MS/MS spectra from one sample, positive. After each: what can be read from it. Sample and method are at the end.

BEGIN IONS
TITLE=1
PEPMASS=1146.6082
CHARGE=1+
84.0451 3 C4H6NO+
126.0551 18 C6H8NO2+
138.0549 44 C7H8NO2+
144.0655 8 C6H10NO3+
168.0656 27 C8H10NO3+
186.0760 41 C8H12NO4+
204.0867 100 C8H14NO5+
222.0971 11 C8H16NO6+
366.1392 29
409.3467 2 C29H45O+
437.3405 4 C30H45O2+
END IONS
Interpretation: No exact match. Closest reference: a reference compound, CC(O)=NC1C(OC2CCC3(C)C(CCC4(C)C3CC=C3C5CC(C)(C)CCC5(C(=O)O)C(OC5OC(CO)C(O)C(O)C5O)CC34C)C2(C)C)OC(COC2OC(C)C(O)C(O)C2OC2OCC(O)C(O)C2O)C(O)C1O ([M+H]+ 1116.5949), shifted by +30.0106 (+CH2O). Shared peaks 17, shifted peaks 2. Formula C56H91NO23, [M+H]+. The formula is firmer than the structure. Observed at 320 s.

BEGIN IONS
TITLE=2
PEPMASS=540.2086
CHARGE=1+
57.0344 2
61.0291 3
69.0342 5 C4H5O+
73.0291 19 C3H5O2+
85.0289 22 C4H5O2+
91.0547 100 C7H7+
97.0289 16 C5H5O2+
115.0392 16 C5H7O3+
127.0391 11 C6H7O3+
133.0495 18 C5H9O4+
145.0493 18 C6H9O4+
163.0598 3
229.0868 6 C14H13O3+
241.0702 2
END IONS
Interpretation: C25H34NO12+; most likely C25H30O12 as [M+NH4]+. No structure assigned. Confidence 0.98. Observed at 321 s.

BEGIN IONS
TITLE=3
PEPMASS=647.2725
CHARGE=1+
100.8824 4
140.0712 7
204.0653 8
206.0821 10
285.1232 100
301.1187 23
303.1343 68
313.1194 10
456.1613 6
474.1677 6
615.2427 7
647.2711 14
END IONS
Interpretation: No annotation. Observed at 322 s.

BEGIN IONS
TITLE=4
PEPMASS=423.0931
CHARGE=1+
69.0304 4
129.8997 5
143.0474 4
261.0398 7 C13H9O6+ (piece *c1c(O)cc2oc3cc(O)c(O)cc3c(=O)c2c1O)
273.0393 100 C14H9O6+
273.0660 8
285.0401 7 C15H9O6+
299.0567 7
303.0498 92 C15H11O7+
327.0497 71 C17H11O7+ loss of C2H8O4
337.2412 5
339.0496 18 C18H11O7+ loss of CH8O4
351.0507 19 C19H11O7+ loss of H8O4
357.0607 25 C18H13O8+ loss of CH6O3
369.0594 28 C19H13O8+ loss of 3 H2O
387.0710 35 C19H15O9+ loss of 2 H2O
405.0815 14 C19H17O10+ loss of H2O
423.0941 12 C19H19O11+ precursor
END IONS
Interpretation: C19H18O11, seen as [M+H]+. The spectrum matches Mangiferin, O=c1c2cc(O)c(O)cc2oc2cc(O)c(C3OC(CO)C(O)C(O)C3O)c(O)c12 (MSI level 2). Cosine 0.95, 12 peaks. Observed at 323 s.

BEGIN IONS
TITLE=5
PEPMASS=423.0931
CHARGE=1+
66.9465 3
273.0117 7
273.0394 90 C14H9O6+
285.0405 7 C15H9O6+
303.0497 100 C15H11O7+
313.0707 8 C17H13O6+
327.0502 60 C17H11O7+ loss of C2H8O4
339.0503 19 C18H11O7+ loss of CH8O4
351.0500 15 C19H11O7+ loss of H8O4
357.0602 20 C18H13O8+ loss of CH6O3
369.0603 30 C19H13O8+ loss of 3 H2O
379.4654 5
387.0717 23 C19H15O9+ loss of 2 H2O
405.0809 13 C19H17O10+ loss of H2O
423.0922 8 C19H19O11+ precursor
END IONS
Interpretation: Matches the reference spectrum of Mangiferin. Formula C19H18O11, ion [M+H]+, structure O=c1c2cc(O)c(O)cc2oc2cc(O)c(C3OC(CO)C(O)C(O)C3O)c(O)c12. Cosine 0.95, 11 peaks. Observed at 324 s.

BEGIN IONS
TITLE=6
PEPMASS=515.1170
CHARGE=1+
221.0800 2
227.0525 7 C8H12NaO6+
266.0553 3
267.0627 13 C14H12NaO4+
271.0421 10 C9H12NaO8+
353.2298 9
429.1154 13 C20H22NaO9+ loss of C3H2O3
471.1262 81 C22H24NaO10+ loss of CO2
483.3573 8
515.1161 100 C23H24NaO12+ precursor
END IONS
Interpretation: C23H24NaO12+; most likely C23H24O12 as [M+Na]+. No structure assigned. Confidence 0.94. Observed at 326 s.
Ranked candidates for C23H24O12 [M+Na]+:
O=C(O)CC(=O)OCC1OC(Oc2c(O)cc(O)cc2C=Cc2ccc(O)cc2)C(O)C(O)C1O (in silico) (0.15)
COc1cc(C=Cc2ccc(OC3OC(COC(=O)CC(=O)O)C(O)C(O)C3O)cc2)oc(=O)c1 (0.09)
something else (0.76)

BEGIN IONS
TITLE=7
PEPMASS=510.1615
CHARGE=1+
55.0187 2
69.0342 3
71.0497 2
73.0294 3
81.0341 4 C5H5O+
82.8857 2
83.0861 5 C6H11+
85.0290 25 C4H5O2+
87.0080 3
91.0547 100 C7H7+
97.0287 26 C5H5O2+
99.0446 11 C5H7O2+
105.0185 17 C3H5O4+
109.0287 9 C6H5O2+
115.0386 3
117.0550 3
127.0391 45 C6H7O3+
145.0495 34 C6H9O4+
147.0287 2
159.0287 15 C6H7O5+
168.9755 2
231.0499 3
245.0809 3
END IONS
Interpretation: C23H28NO12+; most likely C23H24O12 as [M+NH4]+. No structure assigned. Confidence 1.00. Observed at 326 s.

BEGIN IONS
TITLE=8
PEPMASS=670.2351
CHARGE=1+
97.0289 59 C5H5O2+
149.0238 7 C8H5O3+
155.0699 8 C8H11O3+
167.0340 85 C8H7O4+
175.0387 9 C10H7O3+
179.8852 5
207.0650 100 C11H11O4+
247.0966 8 C14H15O4+
257.0806 9 C15H13O4+
269.0232 5
275.0914 55 C15H15O5+
303.0854 11 C16H15O6+
321.0970 54 C16H17O7+
339.1054 6
END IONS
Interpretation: C30H40NO16+; most likely C30H36O16 as [M+NH4]+. No structure assigned. Confidence 0.99. Observed at 326 s.

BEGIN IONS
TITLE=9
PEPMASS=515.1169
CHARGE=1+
97.0287 5 C5H5O2+
167.0338 3 C8H7O4+
185.0414 2
221.0808 11 C12H13O4+
227.0523 9 C8H12NaO6+
266.0541 3
267.0622 9 C14H12NaO4+
271.0412 9
289.1072 4 C16H17O5+
353.2306 11
429.1157 14 C20H22NaO9+ loss of C3H2O3
471.1261 74 C22H24NaO10+ loss of CO2
483.3581 5
487.3640 2
515.1156 100 C23H24NaO12+ precursor
END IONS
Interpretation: C23H24NaO12+; most likely C23H24O12 as [M+Na]+. No structure assigned. Confidence 0.93. Observed at 327 s.
Ranked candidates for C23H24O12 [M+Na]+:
O=C(O)CC(=O)OCC1OC(Oc2c(O)cc(O)cc2C=Cc2ccc(O)cc2)C(O)C(O)C1O (in silico) (0.15)
COc1cc(C=Cc2ccc(OC3OC(COC(=O)CC(=O)O)C(O)C(O)C3O)cc2)oc(=O)c1 (0.09)
something else (0.76)

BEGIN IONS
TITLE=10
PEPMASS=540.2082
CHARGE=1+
57.0344 2
69.0342 12 C4H5O+
85.0290 16 C4H5O2+
87.0446 26 C4H7O2+
91.0547 100 C7H7+
95.0120 3
97.0287 27 C5H5O2+
107.0495 48 C7H7O+
115.0393 62 C5H7O3+
127.0398 5 C6H7O3+
133.0496 63 C5H9O4+
145.0500 7 C6H9O4+
173.0602 4 C11H9O2+
177.0552 2
208.8321 3
229.0865 4
332.9630 3
453.1409 3
END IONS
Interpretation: C25H34NO12+; most likely C25H30O12 as [M+NH4]+. No structure assigned. Class: Benzene and substituted derivatives. Confidence 0.99. Observed at 330 s.

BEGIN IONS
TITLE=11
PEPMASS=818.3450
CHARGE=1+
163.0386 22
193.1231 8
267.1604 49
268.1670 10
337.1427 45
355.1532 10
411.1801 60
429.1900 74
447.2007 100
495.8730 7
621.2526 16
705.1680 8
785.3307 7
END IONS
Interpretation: No confident match or formula. Observed at 331 s.

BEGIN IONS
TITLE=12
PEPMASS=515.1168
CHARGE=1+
85.9882 1
91.0552 1
97.0291 2 C5H5O2+
123.0238 1
127.0002 1
131.0470 3 C7H8NaO+
159.0052 2 C7H4NaO3+
167.0329 2
185.0424 2 C6H10NaO5+
188.2354 1
221.0811 4 C12H13O4+
223.0729 3 C13H12NaO2+
227.0526 6 C8H12NaO6+
245.0625 5 C8H14NaO7+
249.0521 19 C14H10NaO3+
253.0319 3 C9H10NaO7+
267.0624 22 C14H12NaO4+
271.0426 18 C9H12NaO8+
289.0530 16 C9H14NaO9+
321.0573 1
363.0679 8 C15H16NaO9+
389.0471 4 C16H14NaO10+
407.0577 15 C16H16NaO11+
427.1353 3 C21H24NaO8+ loss of C2O4
429.1126 5
469.3836 1
471.1258 36 C22H24NaO10+ loss of CO2
513.2236 1
515.1158 100 C23H24NaO12+ precursor
END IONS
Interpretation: C23H24NaO12+; most likely C23H24O12 as [M+Na]+. No structure assigned. Confidence 0.99. Observed at 335 s.
Ranked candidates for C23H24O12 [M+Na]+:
O=C(O)CC(=O)OCC1OC(Oc2cccc(O)c2C(=O)OCc2ccccc2)C(O)C(O)C1O (in silico) (0.16)
something else (0.84)

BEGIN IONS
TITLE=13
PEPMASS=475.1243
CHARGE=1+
85.0290 3
91.0547 100 C7H7+
97.0289 4
129.0182 4 C5H5O4+
191.0337 8 C10H7O4+
203.0343 3
233.0441 12 C12H9O5+
239.0706 3
245.0442 8 C13H9O5+
251.0700 3
257.0790 6
269.0812 6 C16H13O4+
279.1019 3
293.0807 45 C18H13O4+
305.0812 2
307.0970 3
311.0905 22 C18H15O5+
317.0811 7 C20H13O4+
323.0897 7
335.0912 75 C20H15O5+
353.1015 25 C20H17O6+
371.1127 3
421.0909 7 C23H17O8+ loss of 3 H2O
439.1024 18 C23H19O9+ loss of 2 H2O
457.1120 9 C23H21O10+ loss of H2O
END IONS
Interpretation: Tentative composition C23H23O11+. Confidence 0.83. Observed at 335 s.

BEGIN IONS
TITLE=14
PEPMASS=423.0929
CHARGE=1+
141.1079 5
243.2402 5
261.0380 6
273.0115 9
273.0391 100 C14H9O6+
299.0535 7
303.0499 94 C15H11O7+
327.0502 69 C17H11O7+ loss of C2H8O4
339.0497 19 C18H11O7+ loss of CH8O4
351.0505 22 C19H11O7+ loss of H8O4
357.0610 23 C18H13O8+ loss of CH6O3
369.0602 32 C19H13O8+ loss of 3 H2O
387.0707 26 C19H15O9+ loss of 2 H2O
405.0812 17 C19H17O10+ loss of H2O
423.0938 8 C19H19O11+ precursor
END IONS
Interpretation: [M+H]+ of Mangiferin (C19H18O11); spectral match. O=c1c2cc(O)c(O)cc2oc2cc(O)c(C3OC(CO)C(O)C(O)C3O)c(O)c12. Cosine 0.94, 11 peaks. Observed at 336 s.

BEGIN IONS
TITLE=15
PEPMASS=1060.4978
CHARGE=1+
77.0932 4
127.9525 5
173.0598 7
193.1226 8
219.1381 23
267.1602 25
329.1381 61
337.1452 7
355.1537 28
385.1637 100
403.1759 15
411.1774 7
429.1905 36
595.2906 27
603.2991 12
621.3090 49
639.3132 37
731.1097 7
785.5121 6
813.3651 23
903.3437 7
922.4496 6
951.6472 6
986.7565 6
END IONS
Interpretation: Unassigned. Observed at 338 s.

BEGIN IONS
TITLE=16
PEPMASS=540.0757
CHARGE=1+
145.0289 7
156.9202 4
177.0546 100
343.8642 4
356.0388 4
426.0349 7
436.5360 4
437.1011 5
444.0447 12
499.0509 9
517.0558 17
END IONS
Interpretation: Not annotated. Observed at 338 s.

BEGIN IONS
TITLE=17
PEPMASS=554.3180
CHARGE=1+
69.0705 5 C5H9+
81.0704 4 C6H9+
83.0860 9 C6H11+
85.0290 15 C4H5O2+
87.0082 3
95.0860 6 C7H11+
97.0287 5 C5H5O2+
97.1015 16 C7H13+
105.0185 16 C3H5O4+
109.0287 8 C6H5O2+
109.1012 5 C8H13+
111.1172 12 C8H15+
121.1012 8 C9H13+
123.1171 4
125.1326 7 C9H17+
127.0391 28 C6H7O3+
135.1170 8 C10H15+
137.1326 4
139.1120 4 C9H15O+
145.0492 8 C6H9O4+
147.1163 4 C11H15+
151.1120 5 C10H15O+
151.1478 5 C11H19+
153.1275 5 C10H17O+
157.1223 3
161.1323 5 C12H17+
165.1273 6 C11H17O+
179.1427 7 C12H19O+
183.1384 3
193.1953 4
217.1950 37 C16H25+
231.0502 9 C9H11O7+
235.2055 57 C16H27O+
253.2160 100 C16H29O2+
271.2265 50 C16H31O3+
289.2368 5 C16H33O4+
END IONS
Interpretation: C25H48NO12+; most likely C25H44O12 as [M+NH4]+. No structure assigned. Confidence 0.99. Observed at 339 s.

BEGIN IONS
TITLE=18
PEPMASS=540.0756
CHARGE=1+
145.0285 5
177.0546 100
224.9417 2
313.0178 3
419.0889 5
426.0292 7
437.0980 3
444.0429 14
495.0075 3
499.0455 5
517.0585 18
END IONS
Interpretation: Unassigned. Observed at 340 s.

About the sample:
Source: Coffea arabica
Instrument: Orbitrap Fusion
Sample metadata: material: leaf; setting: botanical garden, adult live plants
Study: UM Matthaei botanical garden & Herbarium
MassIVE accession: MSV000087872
